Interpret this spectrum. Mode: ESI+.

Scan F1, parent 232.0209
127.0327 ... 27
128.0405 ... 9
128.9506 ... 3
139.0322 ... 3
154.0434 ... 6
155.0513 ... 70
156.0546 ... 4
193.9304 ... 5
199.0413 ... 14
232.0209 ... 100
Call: Best formula C7H9N3O2S2 as [M+H]+; not identified further. Retention time: 0.7 min.
Fragment ions: 232.0209 C7H10N3O2S2+ precursor; 199.0413 C7H9N3O2S+•; 155.0513 C6H9N3S+•; 154.0434 C6H8N3S+ (loss of CH2O2S); 139.0322 C6H7N2S+ (loss of CH3NO2S); 127.0327 C5H7N2S+

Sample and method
Mass spectrometer: Q Exactive
Study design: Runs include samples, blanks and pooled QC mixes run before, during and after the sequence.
Study: Laboratory UC Berkeley Metabolomics
MassIVE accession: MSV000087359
